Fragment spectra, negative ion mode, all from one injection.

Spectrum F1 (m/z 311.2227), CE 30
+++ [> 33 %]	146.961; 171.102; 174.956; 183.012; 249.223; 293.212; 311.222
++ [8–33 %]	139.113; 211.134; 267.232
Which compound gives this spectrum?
The ion is C18H31O4-. Confidence 1.00. Elutes at 2.1 min.

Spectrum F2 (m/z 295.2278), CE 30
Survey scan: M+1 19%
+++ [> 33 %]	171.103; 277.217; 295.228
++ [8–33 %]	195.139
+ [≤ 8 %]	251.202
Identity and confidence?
The ion is C18H31O3-. Class: Fatty Acyls. Confidence 1.00. Elutes at 2.1 min.

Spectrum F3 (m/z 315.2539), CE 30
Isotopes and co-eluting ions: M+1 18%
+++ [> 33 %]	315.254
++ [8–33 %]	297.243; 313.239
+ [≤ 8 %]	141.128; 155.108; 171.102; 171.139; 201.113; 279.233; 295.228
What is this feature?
Level 3: C18H36O4 | [M-H]- | 9,10-Dihydroxystearic acid or isomer | C(CCCCC(=O)O)CCC(O)C(O)CCCCCCCC Shorthand FA 18:0;O2. Chain, branch and double-bond positions are not determined. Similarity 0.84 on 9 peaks. Elutes at 2.2 min.

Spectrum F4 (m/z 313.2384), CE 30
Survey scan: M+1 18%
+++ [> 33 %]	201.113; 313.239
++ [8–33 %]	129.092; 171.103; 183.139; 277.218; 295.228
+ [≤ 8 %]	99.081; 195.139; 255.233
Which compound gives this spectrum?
C18H33O4-; most likely C18H34O4 as [M-H]-. No structure assigned. Class: Fatty Acyls. Confidence 0.98. Elutes at 2.2 min.

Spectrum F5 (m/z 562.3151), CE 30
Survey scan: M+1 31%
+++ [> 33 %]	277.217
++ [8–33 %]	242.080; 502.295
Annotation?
Fragments are those of a lysophosphatidylcholine. Mass fits LPC 18:3, C26H48NO7P, as [M+HCOO]-. Elutes at 2.2 min.

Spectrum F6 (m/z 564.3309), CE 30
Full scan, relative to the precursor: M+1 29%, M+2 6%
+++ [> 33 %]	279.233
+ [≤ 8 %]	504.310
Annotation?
C27H51NO9P-; most likely C26H50NO7P as [M+HCOO]-. No structure assigned. Confidence 1.00. Elutes at 2.2 min.

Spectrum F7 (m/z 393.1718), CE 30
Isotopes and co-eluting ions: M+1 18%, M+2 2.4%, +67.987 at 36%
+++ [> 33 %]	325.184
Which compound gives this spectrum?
C19H30NaO5S-; most likely C18H30O3S as [M-H+HCOONa]-. No structure assigned. This ion alone may not settle the call. Confidence 0.93. Elutes at 2.2 min.

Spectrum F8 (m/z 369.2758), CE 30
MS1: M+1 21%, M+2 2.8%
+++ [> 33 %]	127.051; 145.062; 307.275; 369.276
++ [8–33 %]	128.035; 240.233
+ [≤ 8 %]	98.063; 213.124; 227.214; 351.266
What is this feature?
C20H37N2O4-; most likely C20H38N2O4 as [M-H]-. No structure assigned. Class: Carboxylic acids and derivatives. Confidence 0.99. Elutes at 2.2 min.
Possible structures for C20H38N2O4 [M-H]- (probability): 0.17 5-amino-5-oxo-2-(pentadecanoylamino)pentanoic acid, CCCCCCCCCCCCCCC(=O)NC(CCC(N)=O)C(=O)O (in silico); 0.83 something else

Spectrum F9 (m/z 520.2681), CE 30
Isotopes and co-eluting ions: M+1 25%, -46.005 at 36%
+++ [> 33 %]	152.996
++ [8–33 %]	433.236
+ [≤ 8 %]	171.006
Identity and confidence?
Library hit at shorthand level: LPS 18:2 | C24H44NO9P | [M-H]-. Double-bond position and branching are not determined. Elutes at 2.2 min.

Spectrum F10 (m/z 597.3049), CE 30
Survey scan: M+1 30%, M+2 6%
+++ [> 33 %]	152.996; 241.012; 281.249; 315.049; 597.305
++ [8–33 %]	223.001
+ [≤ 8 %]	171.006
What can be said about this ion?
[M-H]- of LPI 18:1, C27H51O12P (rule-based lipid annotation). Elutes at 2.2 min.

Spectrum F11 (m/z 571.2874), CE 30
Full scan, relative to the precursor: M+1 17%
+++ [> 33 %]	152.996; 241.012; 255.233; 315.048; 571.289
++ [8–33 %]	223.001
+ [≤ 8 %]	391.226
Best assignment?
lysophosphatidylinositol; LPI 16:0; C25H49O12P; [M-H]-. The spectrum gives chain length, not branching or attachment site. Elutes at 2.2 min.

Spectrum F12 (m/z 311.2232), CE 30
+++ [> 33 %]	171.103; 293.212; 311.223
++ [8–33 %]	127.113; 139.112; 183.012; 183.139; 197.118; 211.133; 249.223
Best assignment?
The ion is C18H31O4-. Confidence 1.00. Elutes at 2.3 min.

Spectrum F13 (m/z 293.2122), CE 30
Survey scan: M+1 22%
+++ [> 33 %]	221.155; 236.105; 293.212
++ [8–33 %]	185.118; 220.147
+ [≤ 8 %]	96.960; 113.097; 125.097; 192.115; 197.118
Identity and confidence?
C18H29O3-; most likely C18H30O3 as [M-H]-. No structure assigned. Class: Fatty Acyls. Confidence 0.98. Elutes at 2.3 min.

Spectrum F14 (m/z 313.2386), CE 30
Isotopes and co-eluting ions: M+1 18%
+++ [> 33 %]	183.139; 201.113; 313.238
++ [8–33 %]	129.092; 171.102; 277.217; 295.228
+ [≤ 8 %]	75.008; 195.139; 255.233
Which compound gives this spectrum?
C18H33O4-; most likely C18H34O4 as [M-H]-. No structure assigned. Confidence 0.97. Elutes at 2.3 min.

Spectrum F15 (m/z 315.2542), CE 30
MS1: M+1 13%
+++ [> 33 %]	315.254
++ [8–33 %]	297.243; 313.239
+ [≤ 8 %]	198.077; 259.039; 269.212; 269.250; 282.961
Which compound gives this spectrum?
The ion is C18H35O4-. Confidence 0.98. Elutes at 2.3 min.

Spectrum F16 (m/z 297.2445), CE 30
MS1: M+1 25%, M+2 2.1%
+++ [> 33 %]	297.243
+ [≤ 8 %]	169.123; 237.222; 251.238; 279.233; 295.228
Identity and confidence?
The ion is C18H33O3-. Class: Fatty Acyls. Confidence 1.00. Elutes at 2.3 min.

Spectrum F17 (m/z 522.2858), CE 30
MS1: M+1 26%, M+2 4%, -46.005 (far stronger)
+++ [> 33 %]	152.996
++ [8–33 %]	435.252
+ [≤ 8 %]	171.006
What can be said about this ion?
The ion is C24H45NO9P-. Confidence 1.00. Elutes at 2.3 min.

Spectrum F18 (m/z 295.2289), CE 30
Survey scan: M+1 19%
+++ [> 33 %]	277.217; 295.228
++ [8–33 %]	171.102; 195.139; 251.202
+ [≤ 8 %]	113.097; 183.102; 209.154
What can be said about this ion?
The ion is C18H31O3-. Confidence 1.00. Elutes at 2.3 min.

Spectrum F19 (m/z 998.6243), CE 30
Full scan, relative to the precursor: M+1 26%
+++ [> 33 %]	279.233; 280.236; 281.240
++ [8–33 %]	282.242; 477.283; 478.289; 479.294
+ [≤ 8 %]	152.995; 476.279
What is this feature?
Unknown. Elutes at 2.3 min.

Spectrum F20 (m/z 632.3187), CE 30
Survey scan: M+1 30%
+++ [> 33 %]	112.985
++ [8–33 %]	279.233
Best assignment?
The ion is C28H52NNaO11P-. This ion alone may not settle the call. Confidence 0.98. Elutes at 2.3 min.

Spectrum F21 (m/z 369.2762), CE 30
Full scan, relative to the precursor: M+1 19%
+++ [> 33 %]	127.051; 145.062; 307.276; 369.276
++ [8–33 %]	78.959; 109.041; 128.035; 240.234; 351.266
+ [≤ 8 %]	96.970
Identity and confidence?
C20H37N2O4-; most likely C20H38N2O4 as [M-H]-. No structure assigned. Confidence 0.99. Elutes at 2.3 min.
Possible structures for C20H38N2O4 [M-H]- (probability): 0.17 5-amino-5-oxo-2-(pentadecanoylamino)pentanoic acid, CCCCCCCCCCCCCCC(=O)NC(CCC(N)=O)C(=O)O (in silico); 0.83 something else

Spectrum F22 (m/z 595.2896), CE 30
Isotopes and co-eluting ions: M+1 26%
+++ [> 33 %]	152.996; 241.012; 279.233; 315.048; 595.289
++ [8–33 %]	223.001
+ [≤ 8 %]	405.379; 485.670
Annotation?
Fragments are those of a lysophosphatidylinositol. Mass fits LPI 18:2, C27H49O12P, as [M-H]-. Elutes at 2.3 min.

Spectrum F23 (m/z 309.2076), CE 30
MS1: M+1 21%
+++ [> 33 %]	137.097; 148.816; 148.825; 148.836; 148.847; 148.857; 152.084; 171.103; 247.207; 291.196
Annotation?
The ion is C18H29O4-. Class: Fatty Acyls. Confidence 1.00. Elutes at 2.3 min.

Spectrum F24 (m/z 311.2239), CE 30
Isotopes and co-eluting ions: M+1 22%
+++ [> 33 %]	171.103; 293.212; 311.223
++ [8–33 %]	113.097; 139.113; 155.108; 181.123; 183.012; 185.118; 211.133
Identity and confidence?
The ion is C18H31O4-. Class: Fatty Acyls. May be an in-source fragment. Confidence 1.00. Elutes at 2.4 min.

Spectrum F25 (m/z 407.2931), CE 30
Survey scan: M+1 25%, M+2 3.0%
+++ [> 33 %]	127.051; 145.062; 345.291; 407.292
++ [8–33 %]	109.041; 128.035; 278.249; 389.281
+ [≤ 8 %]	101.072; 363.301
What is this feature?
C23H39N2O4-; most likely C23H40N2O4 as [M-H]-. No structure assigned. Confidence 0.99. Elutes at 2.4 min.

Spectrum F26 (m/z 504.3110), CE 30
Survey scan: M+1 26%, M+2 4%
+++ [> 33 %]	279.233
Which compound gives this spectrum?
C25H47NO7P-; most likely C25H48NO7P as [M-H]-. No structure assigned. Confidence 0.99. Elutes at 2.4 min.
Possible structures for C25H48NO7P [M-H]- (probability): 0.13 CCCCCC=CCC=CCCCCCCCC(=O)OCC(O)COP(=O)(O)OCCN(C)C (in silico); 0.13 CCCCCC=CCC=CCCCCCCCC(=O)OC(CO)COP(=O)(O)OCCN(C)C; 0.74 something else

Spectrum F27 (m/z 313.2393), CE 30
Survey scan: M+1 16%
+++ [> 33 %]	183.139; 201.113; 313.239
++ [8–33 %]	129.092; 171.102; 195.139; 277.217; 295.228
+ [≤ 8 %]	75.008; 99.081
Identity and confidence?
C18H33O4-; most likely C18H34O4 as [M-H]-. No structure assigned. Confidence 0.99. Elutes at 2.4 min.

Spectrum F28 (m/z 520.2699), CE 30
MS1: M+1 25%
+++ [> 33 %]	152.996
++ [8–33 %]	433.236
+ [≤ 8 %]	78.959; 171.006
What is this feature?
C24H44NO9P, seen as [M-H]-: LPS 18:2. Elutes at 2.4 min.

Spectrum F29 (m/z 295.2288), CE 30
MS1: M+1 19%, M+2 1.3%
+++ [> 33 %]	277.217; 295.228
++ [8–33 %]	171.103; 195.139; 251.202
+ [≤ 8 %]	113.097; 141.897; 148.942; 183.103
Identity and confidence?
The ion is C18H31O3-. Confidence 1.00. Elutes at 2.4 min.

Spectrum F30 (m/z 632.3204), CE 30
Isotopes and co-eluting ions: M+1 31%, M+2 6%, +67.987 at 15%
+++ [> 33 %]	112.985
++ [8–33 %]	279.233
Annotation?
The ion is C28H52NNaO11P-. This ion alone may not settle the call. Confidence 0.98. Elutes at 2.4 min.

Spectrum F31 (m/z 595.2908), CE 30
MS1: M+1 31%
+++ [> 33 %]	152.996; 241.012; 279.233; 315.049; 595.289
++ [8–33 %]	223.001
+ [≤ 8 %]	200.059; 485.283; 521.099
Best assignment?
Lipid: LPI 18:2 (C27H49O12P, [M-H]-). Elutes at 2.5 min.

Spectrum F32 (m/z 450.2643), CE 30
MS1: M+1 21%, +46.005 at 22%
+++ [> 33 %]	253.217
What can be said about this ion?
[M-H]- of LPE 16:1, C21H42NO7P (rule-based lipid annotation). Elutes at 2.5 min.

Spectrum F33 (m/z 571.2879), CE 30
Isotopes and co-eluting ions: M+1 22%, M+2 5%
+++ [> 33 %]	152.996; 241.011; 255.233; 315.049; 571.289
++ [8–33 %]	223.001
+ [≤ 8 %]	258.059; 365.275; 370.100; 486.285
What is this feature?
Fragments are those of a lysophosphatidylinositol. Mass fits LPI 16:0, C25H49O12P, as [M-H]-. Elutes at 2.5 min.

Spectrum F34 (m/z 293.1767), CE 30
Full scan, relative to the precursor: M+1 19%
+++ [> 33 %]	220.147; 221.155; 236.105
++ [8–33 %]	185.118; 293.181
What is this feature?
The ion is best explained as C17H25O4-. Elutes at 2.5 min.

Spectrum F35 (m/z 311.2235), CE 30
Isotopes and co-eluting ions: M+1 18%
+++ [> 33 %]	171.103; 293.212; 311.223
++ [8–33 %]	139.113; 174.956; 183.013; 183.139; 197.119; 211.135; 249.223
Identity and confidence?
The ion is C18H31O4-. Confidence 1.00. Elutes at 2.5 min.

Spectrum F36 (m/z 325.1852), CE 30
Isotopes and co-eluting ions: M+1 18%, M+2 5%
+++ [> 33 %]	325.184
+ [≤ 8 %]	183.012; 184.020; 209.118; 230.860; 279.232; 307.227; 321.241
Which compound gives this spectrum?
C18H29O3S-; most likely C18H30O3S as [M-H]-. No structure assigned. Class: Benzene and substituted derivatives. Confidence 0.95. Elutes at 2.5 min.
Possible structures for C18H30O3S [M-H]- (probability): 0.18 4-dodecan-3-ylbenzenesulfonic acid, CCCCCCCCCC(CC)c1ccc(S(=O)(=O)O)cc1; 0.07 4-dodecan-2-ylbenzenesulfonic acid, CCCCCCCCCCC(C)c1ccc(S(=O)(=O)O)cc1; 0.06 Dodecylbenzenesulfonic acid, CCCCCCCCCCCCc1ccc(S(=O)(=O)O)cc1; 0.69 something else

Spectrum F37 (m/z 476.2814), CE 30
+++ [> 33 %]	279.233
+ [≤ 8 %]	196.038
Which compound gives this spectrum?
C23H43NO7P-; most likely C23H44NO7P as [M-H]-. No structure assigned. Class: Glycerophospholipids. Confidence 1.00. Elutes at 2.5 min.

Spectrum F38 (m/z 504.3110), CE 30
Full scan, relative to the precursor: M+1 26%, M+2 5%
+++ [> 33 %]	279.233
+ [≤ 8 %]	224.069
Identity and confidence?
C25H47NO7P-; most likely C25H48NO7P as [M-H]-. No structure assigned. Class: Glycerophospholipids. Confidence 0.99. Elutes at 2.5 min.
Possible structures for C25H48NO7P [M-H]- (probability): 0.13 CCCCCC=CCC=CCCCCCCCC(=O)OCC(O)COP(=O)(O)OCCN(C)C (in silico); 0.13 CCCCCC=CCC=CCCCCCCCC(=O)OC(CO)COP(=O)(O)OCCN(C)C; 0.74 something else

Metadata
Organism or sample type: Helicoverpa armigera
Mass spectrometer: Thermo Fusion Tribrid Orbitrap
Study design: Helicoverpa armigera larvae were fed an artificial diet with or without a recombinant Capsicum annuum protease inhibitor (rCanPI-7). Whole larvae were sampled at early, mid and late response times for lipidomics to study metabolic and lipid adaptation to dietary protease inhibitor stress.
Medium: artificial diet
Material: whole larvae
Treatment: artificial diet (control)
Method: negative mode
Time: late response (48 h)
Project: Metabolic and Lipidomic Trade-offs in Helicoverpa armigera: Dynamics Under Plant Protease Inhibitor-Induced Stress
